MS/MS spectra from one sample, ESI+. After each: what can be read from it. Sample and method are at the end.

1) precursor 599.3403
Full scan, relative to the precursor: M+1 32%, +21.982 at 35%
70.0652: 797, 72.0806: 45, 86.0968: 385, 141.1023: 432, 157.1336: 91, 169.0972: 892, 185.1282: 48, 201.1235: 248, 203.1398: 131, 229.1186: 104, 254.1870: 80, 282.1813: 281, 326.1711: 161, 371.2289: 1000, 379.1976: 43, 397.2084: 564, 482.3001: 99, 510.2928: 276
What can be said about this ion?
Ion C27H47N6O9+, likely [M+H]+ of C27H46N6O9; structure open. Likely class: Polypeptides. Estimated probability 0.98. tR 9.0 min. CE 30.
Peak formulas, by exact mass: m/z 510.2928 C24H40N5O7+ loss of C3H7NO2; m/z 397.2084 C18H29N4O6+; m/z 326.1711 C15H24N3O5+; m/z 282.1813 C14H24N3O3+; m/z 254.1870 C13H24N3O2+; m/z 229.1186 C10H17N2O4+; m/z 203.1398 C9H19N2O3+; m/z 201.1235 C9H17N2O3+; m/z 185.1282 C9H17N2O2+; m/z 169.0972 C8H13N2O2+; m/z 157.1336 C8H17N2O+; m/z 141.1023 C7H13N2O+; m/z 86.0968 C5H12N+; m/z 72.0806 C4H10N+; m/z 70.0652 C4H8N+

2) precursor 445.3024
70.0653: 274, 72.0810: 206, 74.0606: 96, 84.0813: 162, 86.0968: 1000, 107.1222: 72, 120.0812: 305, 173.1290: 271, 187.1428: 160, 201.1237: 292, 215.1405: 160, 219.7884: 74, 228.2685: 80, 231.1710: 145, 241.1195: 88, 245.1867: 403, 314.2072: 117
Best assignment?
Ion C21H41N4O6+, likely [M+H]+ of C21H40N4O6; structure open. Estimated probability 0.98. tR 9.1 min. CE 30.
Peak formulas, by exact mass: m/z 314.2072 C15H28N3O4+; m/z 245.1867 C12H25N2O3+; m/z 241.1195 C11H17N2O4+; m/z 231.1710 C11H23N2O3+; m/z 228.2685 C15H34N+; m/z 201.1237 C9H17N2O3+; m/z 173.1290 C8H17N2O2+; m/z 120.0812 C8H10N+; m/z 86.0968 C5H12N+; m/z 84.0813 C5H10N+; m/z 74.0606 C3H8NO+; m/z 72.0810 C4H10N+; m/z 70.0653 C4H8N+

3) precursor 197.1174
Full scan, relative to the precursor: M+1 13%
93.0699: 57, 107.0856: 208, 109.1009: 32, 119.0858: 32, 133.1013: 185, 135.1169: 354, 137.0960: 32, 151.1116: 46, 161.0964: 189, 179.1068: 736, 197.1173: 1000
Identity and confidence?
[M+H]+ of Loliolide (C11H16O3); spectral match. CC1(C)CC(O)CC2(C)OC(=O)C=C12. Belongs to Organoheterocyclic compounds > Benzofurans. tR 9.1 min. CE 30.
Peak formulas, by exact mass: m/z 197.1173 precursor; m/z 179.1068 C11H15O2+ loss of H2O; m/z 161.0964 C11H13O+ loss of 2 H2O; m/z 151.1116 C10H15O+ loss of CH2O2; m/z 137.0960 C9H13O+ loss of C2H4O2; m/z 135.1169 C10H15+ loss of CH2O3; m/z 133.1013 C10H13+ loss of CH2O2 + H2O; m/z 119.0858 C9H11+ loss of C2H6O3; m/z 109.1009 C8H13+ loss of C3H4O3; m/z 107.0856 C8H11+ loss of C3H6O3; m/z 93.0699 C7H9+

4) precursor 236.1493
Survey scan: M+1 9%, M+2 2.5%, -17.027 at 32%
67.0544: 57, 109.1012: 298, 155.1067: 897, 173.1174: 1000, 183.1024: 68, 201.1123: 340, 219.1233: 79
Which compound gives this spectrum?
Composition C10H22NO5+; not identified further. Estimated probability 1.00. tR 8.9 min. CE 30.
Peak formulas, by exact mass: m/z 219.1233 C10H19O5+ loss of NH3; m/z 201.1123 C10H17O4+ loss of H2O + NH3; m/z 183.1024 C10H15O3+ loss of 2 H2O + NH3; m/z 173.1174 C9H17O3+ loss of CH5NO2; m/z 155.1067 C9H15O2+ loss of CH7NO3; m/z 109.1012 C8H13+; m/z 67.0544 C5H7+

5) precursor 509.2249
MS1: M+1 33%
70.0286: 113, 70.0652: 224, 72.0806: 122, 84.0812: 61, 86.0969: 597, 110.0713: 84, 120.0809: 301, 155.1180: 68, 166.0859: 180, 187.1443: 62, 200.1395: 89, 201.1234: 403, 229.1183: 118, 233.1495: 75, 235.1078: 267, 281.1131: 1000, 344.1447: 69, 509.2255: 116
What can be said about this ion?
Ion C23H33N4O9+, likely [M+H]+ of C23H32N4O9; structure open. Estimated probability 0.95. tR 9.0 min. CE 30.
Peak formulas, by exact mass: m/z 509.2255 precursor; m/z 344.1447 C14H22N3O7+; m/z 281.1131 C13H17N2O5+; m/z 235.1078 C12H15N2O3+; m/z 233.1495 C10H21N2O4+; m/z 229.1183 C10H17N2O4+; m/z 201.1234 C9H17N2O3+; m/z 200.1395 C9H18N3O2+; m/z 187.1443 C9H19N2O2+; m/z 166.0859 C9H12NO2+; m/z 155.1180 C8H15N2O+; m/z 120.0809 C8H10N+; m/z 110.0713 C5H8N3+; m/z 86.0969 C5H12N+; m/z 84.0812 C5H10N+; m/z 72.0806 C4H10N+; m/z 70.0652 C4H8N+; m/z 70.0286 C3H4NO+

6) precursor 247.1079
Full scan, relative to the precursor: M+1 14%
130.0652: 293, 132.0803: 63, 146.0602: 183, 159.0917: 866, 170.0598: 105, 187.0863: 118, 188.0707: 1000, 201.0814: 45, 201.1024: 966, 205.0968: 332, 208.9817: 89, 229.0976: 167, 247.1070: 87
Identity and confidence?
N-Acetyltryptophan, C13H14N2O3, [M+H]+, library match (level 2). SMILES CC(=O)NC(Cc1c[nH]c2ccccc12)C(=O)O Stereochemistry is not determined. (Carboxylic acids and derivatives). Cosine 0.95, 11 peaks. tR 8.9 min. CE 30.
Peak formulas, by exact mass: m/z 247.1070 precursor; m/z 229.0976 C13H13N2O2+ loss of H2O; m/z 205.0968 C11H13N2O2+ loss of C2H2O; m/z 201.1024 C12H13N2O+ loss of CH2O2; m/z 188.0707 C11H10NO2+ (piece *C(Cc1c[nH]c2ccccc12)C(=O)O); m/z 187.0863 C11H11N2O+ loss of C2H4O2; m/z 170.0598 C11H8NO+ loss of C2H7NO2; m/z 159.0917 C10H11N2+ tryptophan immonium; m/z 146.0602 C9H8NO+; m/z 132.0803 C9H10N+ (piece *Cc1c[nH]c2ccccc12); m/z 130.0652 C9H8N+ indolylmethyl (quinolinium)

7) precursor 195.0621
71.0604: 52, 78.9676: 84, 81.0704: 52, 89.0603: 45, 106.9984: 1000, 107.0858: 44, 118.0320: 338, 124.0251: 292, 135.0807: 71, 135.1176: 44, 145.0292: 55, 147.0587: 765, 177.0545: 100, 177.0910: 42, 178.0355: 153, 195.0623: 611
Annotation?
Ion C6H15N2OS2+, likely [M+H]+ of C6H14N2OS2; structure open. Estimated probability 0.97. tR 9.0 min. CE 30.
Peak formulas, by exact mass: m/z 195.0623 precursor; m/z 178.0355 C6H12NOS2+ loss of NH3; m/z 147.0587 C5H11N2OS+ loss of CH4S; m/z 124.0251 C3H10NS2+ loss of C3H5NO; m/z 118.0320 C4H8NOS+ loss of C2H7NS; m/z 106.9984 C3H7S2+ loss of C3H8N2O; m/z 81.0704 C6H9+; m/z 78.9676 CH3S2+; m/z 71.0604 C3H7N2+

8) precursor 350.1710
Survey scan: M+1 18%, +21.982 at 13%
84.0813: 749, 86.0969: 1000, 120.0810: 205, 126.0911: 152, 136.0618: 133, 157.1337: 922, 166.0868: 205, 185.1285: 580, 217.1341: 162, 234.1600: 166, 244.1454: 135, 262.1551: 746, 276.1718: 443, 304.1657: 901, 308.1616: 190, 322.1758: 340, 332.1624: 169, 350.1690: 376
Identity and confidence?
Best ion formula, uncertain: C17H24N3O5+. Estimated probability 0.65. tR 8.9 min. CE 30.
Peak formulas, by exact mass: m/z 350.1690 precursor; m/z 322.1758 C16H24N3O4+ loss of CO; m/z 308.1616 C15H22N3O4+ loss of C2H2O; m/z 304.1657 C16H22N3O3+ loss of CH2O2; m/z 276.1718 C15H22N3O2+ loss of C2H2O3; m/z 262.1551 C14H20N3O2+ loss of C3H4O3; m/z 244.1454 C14H18N3O+; m/z 234.1600 C13H20N3O+; m/z 217.1341 C13H17N2O+; m/z 185.1285 C9H17N2O2+; m/z 166.0868 C9H12NO2+; m/z 157.1337 C8H17N2O+; m/z 126.0911 C7H12NO+; m/z 120.0810 C8H10N+; m/z 86.0969 C5H12N+; m/z 84.0813 C5H10N+

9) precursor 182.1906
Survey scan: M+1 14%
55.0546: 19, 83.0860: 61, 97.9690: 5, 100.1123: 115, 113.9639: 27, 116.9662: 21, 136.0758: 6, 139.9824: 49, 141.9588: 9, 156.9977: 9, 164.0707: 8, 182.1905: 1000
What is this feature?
Composition C12H24N+; not identified further. Likely class: Organonitrogen compounds. Estimated probability 0.99. tR 8.9 min. CE 30.
Peak formulas, by exact mass: m/z 182.1905 precursor; m/z 100.1123 C6H14N+ loss of C6H10; m/z 83.0860 C6H11+ loss of C6H13N; m/z 55.0546 C4H7+

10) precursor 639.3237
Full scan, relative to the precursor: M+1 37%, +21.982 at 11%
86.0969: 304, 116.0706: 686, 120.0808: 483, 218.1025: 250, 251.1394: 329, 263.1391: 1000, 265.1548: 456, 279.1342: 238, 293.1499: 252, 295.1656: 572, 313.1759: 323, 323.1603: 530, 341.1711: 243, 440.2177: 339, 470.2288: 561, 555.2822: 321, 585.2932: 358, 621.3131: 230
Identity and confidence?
Ion C30H47N4O11+, likely [M+H]+ of C30H46N4O11; structure open. Likely class: Carboxylic acids and derivatives. Estimated probability 0.94. tR 9.1 min. CE 30.
Structure candidates for C30H46N4O11 [M+H]+, most likely first: CC(C)CC(NC(=O)C(NCC(=O)C(O)C(O)C(O)CO)C(C)O)C(=O)NC(Cc1ccccc1)C(=O)N1CCCC1C(=O)O (in silico) 0.18; none of these 0.82
Peak formulas, by exact mass: m/z 621.3131 C30H45N4O10+ loss of H2O; m/z 585.2932 C30H41N4O8+ loss of 3 H2O; m/z 341.1711 C16H25N2O6+; m/z 323.1603 C16H23N2O5+; m/z 313.1759 C15H25N2O5+; m/z 295.1656 C15H23N2O4+; m/z 293.1499 C15H21N2O4+; m/z 279.1342 C14H19N2O4+; m/z 265.1548 C14H21N2O3+; m/z 263.1391 C14H19N2O3+; m/z 251.1394 C13H19N2O3+; m/z 218.1025 C9H16NO5+; m/z 120.0808 C8H10N+; m/z 116.0706 C5H10NO2+; m/z 86.0969 C5H12N+

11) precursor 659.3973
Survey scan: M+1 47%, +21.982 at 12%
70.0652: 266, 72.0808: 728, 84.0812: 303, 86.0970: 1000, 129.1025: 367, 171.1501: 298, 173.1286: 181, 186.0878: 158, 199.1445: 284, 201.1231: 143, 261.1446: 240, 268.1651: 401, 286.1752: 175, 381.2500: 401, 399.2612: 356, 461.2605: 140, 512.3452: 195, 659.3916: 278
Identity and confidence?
Ion C30H55N6O10+, likely [M+H]+ of C30H54N6O10; structure open. Estimated probability 0.99. tR 9.0 min. CE 30.
Peak formulas, by exact mass: m/z 659.3916 precursor; m/z 461.2605 C20H37N4O8+; m/z 399.2612 C19H35N4O5+; m/z 286.1752 C11H22N6O3+•; m/z 268.1651 C13H22N3O3+; m/z 261.1446 C11H21N2O5+; m/z 201.1231 C9H17N2O3+; m/z 199.1445 C10H19N2O2+; m/z 186.0878 C7H12N3O3+; m/z 173.1286 C8H17N2O2+; m/z 171.1501 C9H19N2O+; m/z 129.1025 C6H13N2O+; m/z 86.0970 C5H12N+; m/z 84.0812 C5H10N+; m/z 72.0808 C4H10N+; m/z 70.0652 C4H8N+

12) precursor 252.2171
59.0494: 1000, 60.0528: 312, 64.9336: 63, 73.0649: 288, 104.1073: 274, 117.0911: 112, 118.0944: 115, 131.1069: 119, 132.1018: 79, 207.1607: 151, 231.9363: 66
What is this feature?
Composition C12H30NO4+; not identified further. Likely class: Organooxygen compounds. Estimated probability 0.93. tR 9.0 min. CE 30.
Peak formulas, by exact mass: m/z 131.1069 C7H15O2+; m/z 117.0911 C6H13O2+; m/z 73.0649 C4H9O+; m/z 59.0494 C3H7O+

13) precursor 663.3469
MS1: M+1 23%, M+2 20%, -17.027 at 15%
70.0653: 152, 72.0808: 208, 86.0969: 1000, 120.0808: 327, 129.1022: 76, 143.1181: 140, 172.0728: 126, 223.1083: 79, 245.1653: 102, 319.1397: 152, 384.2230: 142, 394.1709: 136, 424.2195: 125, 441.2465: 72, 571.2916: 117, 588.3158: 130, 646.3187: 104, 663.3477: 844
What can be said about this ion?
Ion C30H47N8O9+, likely [M+H]+ of C30H46N8O9; structure open. Likely class: Polypeptides. Estimated probability 0.97. tR 8.9 min. CE 30.
Peak formulas, by exact mass: m/z 663.3477 precursor; m/z 646.3187 C30H44N7O9+ loss of NH3; m/z 588.3158 C28H42N7O7+ loss of C2H5NO2; m/z 441.2465 C19H33N6O6+; m/z 424.2195 C19H30N5O6+; m/z 384.2230 C16H34NO9+; m/z 245.1653 C15H21N2O+; m/z 223.1083 C11H15N2O3+; m/z 143.1181 C7H15N2O+; m/z 129.1022 C6H13N2O+; m/z 120.0808 C8H10N+; m/z 86.0969 C5H12N+; m/z 72.0808 C4H10N+; m/z 70.0653 C4H8N+

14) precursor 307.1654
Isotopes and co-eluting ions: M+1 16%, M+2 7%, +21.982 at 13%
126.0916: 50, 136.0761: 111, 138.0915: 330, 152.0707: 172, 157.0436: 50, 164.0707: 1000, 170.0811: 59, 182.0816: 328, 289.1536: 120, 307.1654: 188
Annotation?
Composition C16H23N2O4+; not identified further. Estimated probability 0.99. tR 8.9 min. CE 30.
Peak formulas, by exact mass: m/z 307.1654 precursor; m/z 182.0816 C9H12NO3+; m/z 170.0811 C8H12NO3+; m/z 164.0707 C9H10NO2+; m/z 152.0707 C8H10NO2+; m/z 138.0915 C8H12NO+; m/z 136.0761 C8H10NO+; m/z 126.0916 C7H12NO+

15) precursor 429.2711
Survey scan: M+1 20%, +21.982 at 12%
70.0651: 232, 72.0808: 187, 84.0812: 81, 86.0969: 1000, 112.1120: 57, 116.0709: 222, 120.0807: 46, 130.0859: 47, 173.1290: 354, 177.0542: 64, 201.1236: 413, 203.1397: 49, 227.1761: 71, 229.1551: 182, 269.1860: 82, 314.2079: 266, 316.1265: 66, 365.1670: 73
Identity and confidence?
Ion C20H37N4O6+, likely [M+H]+ of C20H36N4O6; structure open. Likely class: Polypeptides. Estimated probability 0.97. tR 8.9 min. CE 30.
Peak formulas, by exact mass: m/z 314.2079 C15H28N3O4+; m/z 269.1860 C14H25N2O3+; m/z 229.1551 C11H21N2O3+; m/z 227.1761 C12H23N2O2+; m/z 203.1397 C9H19N2O3+; m/z 201.1236 C9H17N2O3+; m/z 177.0542 C10H9O3+; m/z 173.1290 C8H17N2O2+; m/z 130.0859 C6H12NO2+; m/z 120.0807 C8H10N+; m/z 116.0709 C5H10NO2+; m/z 112.1120 C7H14N+; m/z 86.0969 C5H12N+; m/z 84.0812 C5H10N+; m/z 72.0808 C4H10N+; m/z 70.0651 C4H8N+

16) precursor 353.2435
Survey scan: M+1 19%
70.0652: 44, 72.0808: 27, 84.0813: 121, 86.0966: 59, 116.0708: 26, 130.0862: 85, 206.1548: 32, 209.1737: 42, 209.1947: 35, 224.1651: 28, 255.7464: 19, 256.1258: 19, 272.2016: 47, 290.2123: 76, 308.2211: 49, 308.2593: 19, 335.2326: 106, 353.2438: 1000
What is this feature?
Ion C19H33N2O4+, likely [M+H]+ of C19H32N2O4; structure open. Likely class: Carboxylic acids and derivatives. Estimated probability 0.72. tR 9.0 min. CE 30.
Structure candidates for C19H32N2O4 [M+H]+, most likely first: CC(C)CC(=NCCCCC(N)C(=O)O)C1=C(O)CC(C)(C)CC1=O 0.13; none of these 0.87
Peak formulas, by exact mass: m/z 353.2438 precursor; m/z 335.2326 C19H31N2O3+ loss of H2O; m/z 290.2123 C18H28NO2+ loss of CH5NO2; m/z 272.2016 C18H26NO+ loss of CH7NO3; m/z 224.1651 C13H22NO2+; m/z 206.1548 C13H20NO+; m/z 130.0862 C6H12NO2+; m/z 116.0708 C5H10NO2+; m/z 86.0966 C5H12N+; m/z 84.0813 C5H10N+; m/z 72.0808 C4H10N+; m/z 70.0652 C4H8N+

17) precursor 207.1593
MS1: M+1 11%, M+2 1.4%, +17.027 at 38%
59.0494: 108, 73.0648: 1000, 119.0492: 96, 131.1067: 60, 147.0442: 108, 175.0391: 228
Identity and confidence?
Ion C10H23O4+, likely [M+H]+ of C10H22O4; structure open. Likely class: Organooxygen compounds. Estimated probability 0.98. tR 8.9 min. CE 30.
Structure candidates for C10H22O4 [M+H]+, most likely first: COCC(C)OCC(C)OCC(C)O 0.22; 2-[2-(2-methoxypropoxy)propoxy]propan-1-ol, COC(C)COC(C)COC(C)CO 0.07; 3-[3-(3-methoxypropoxy)propoxy]propan-1-ol, COCCCOCCCOCCCO 0.05; none of these 0.66
Peak formulas, by exact mass: m/z 131.1067 C7H15O2+ loss of C3H8O2; m/z 73.0648 C4H9O+; m/z 59.0494 C3H7O+

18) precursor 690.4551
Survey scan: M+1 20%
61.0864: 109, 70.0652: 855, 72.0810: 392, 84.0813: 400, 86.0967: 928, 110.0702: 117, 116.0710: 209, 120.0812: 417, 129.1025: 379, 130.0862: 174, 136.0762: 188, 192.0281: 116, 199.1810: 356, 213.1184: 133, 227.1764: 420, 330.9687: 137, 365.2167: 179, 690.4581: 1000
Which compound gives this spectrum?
Composition C35H60N7O7+; not identified further. Likely class: Polypeptides. Estimated probability 0.98. tR 8.9 min. CE 30.
Peak formulas, by exact mass: m/z 690.4581 precursor; m/z 227.1764 C12H23N2O2+; m/z 199.1810 C11H23N2O+; m/z 192.0281 C7H4N4O3+•; m/z 136.0762 C8H10NO+; m/z 130.0862 C6H12NO2+; m/z 129.1025 C6H13N2O+; m/z 120.0812 C8H10N+; m/z 116.0710 C5H10NO2+; m/z 86.0967 C5H12N+; m/z 84.0813 C5H10N+; m/z 72.0810 C4H10N+; m/z 70.0652 C4H8N+

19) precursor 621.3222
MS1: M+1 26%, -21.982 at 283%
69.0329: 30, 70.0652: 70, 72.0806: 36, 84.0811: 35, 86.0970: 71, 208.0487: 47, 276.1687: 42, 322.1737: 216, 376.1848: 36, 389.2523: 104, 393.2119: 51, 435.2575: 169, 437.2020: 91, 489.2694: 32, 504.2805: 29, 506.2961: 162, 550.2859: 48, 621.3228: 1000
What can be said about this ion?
Ion C27H46N6NaO9+, likely [M+Na]+ of C27H46N6O9; structure open. Likely class: Polypeptides. Estimated probability 0.94. tR 9.0 min. CE 30.
Peak formulas, by exact mass: m/z 621.3228 precursor; m/z 506.2961 C23H41N5NaO6+; m/z 504.2805 C23H39N5NaO6+; m/z 489.2694 C23H38N4NaO6+; m/z 437.2020 C18H30N4NaO7+; m/z 376.1848 C17H27N3NaO5+; m/z 322.1737 C14H25N3NaO4+; m/z 276.1687 C13H23N3NaO2+; m/z 208.0487 C10H7N3NaO+; m/z 86.0970 C5H12N+; m/z 84.0811 C5H10N+; m/z 72.0806 C4H10N+; m/z 70.0652 C4H8N+; m/z 69.0329 C4H5O+

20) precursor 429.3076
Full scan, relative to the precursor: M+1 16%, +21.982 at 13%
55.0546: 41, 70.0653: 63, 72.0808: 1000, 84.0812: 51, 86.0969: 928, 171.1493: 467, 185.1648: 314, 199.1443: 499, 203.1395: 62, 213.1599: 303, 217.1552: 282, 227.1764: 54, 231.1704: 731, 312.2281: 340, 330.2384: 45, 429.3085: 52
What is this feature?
Ion C21H41N4O5+, likely [M+H]+ of C21H40N4O5; structure open. Estimated probability 0.98. tR 8.9 min. CE 30.
Structure candidates for C21H40N4O5 [M+H]+, most likely first: CC(C)CC(NC(=O)C(NC(=O)C(N)C(C)C)C(C)C)C(=O)NC(C(=O)O)C(C)C (in silico) 0.09; CCC(C)C(NC(=O)C(NC(=O)C(N)C(C)C)C(C)C)C(=O)NC(C(=O)O)C(C)C (in silico) 0.03; none of these 0.88
Peak formulas, by exact mass: m/z 429.3085 precursor; m/z 330.2384 C16H32N3O4+ loss of C5H9NO; m/z 312.2281 C16H30N3O3+; m/z 231.1704 C11H23N2O3+; m/z 227.1764 C12H23N2O2+; m/z 217.1552 C10H21N2O3+; m/z 213.1599 C11H21N2O2+; m/z 203.1395 C9H19N2O3+; m/z 199.1443 C10H19N2O2+; m/z 185.1648 C10H21N2O+; m/z 171.1493 C9H19N2O+; m/z 86.0969 C5H12N+; m/z 84.0812 C5H10N+; m/z 72.0808 C4H10N+; m/z 70.0653 C4H8N+; m/z 55.0546 C4H7+

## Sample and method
MS platform: Thermo Q Exactive Orbitrap
Sample: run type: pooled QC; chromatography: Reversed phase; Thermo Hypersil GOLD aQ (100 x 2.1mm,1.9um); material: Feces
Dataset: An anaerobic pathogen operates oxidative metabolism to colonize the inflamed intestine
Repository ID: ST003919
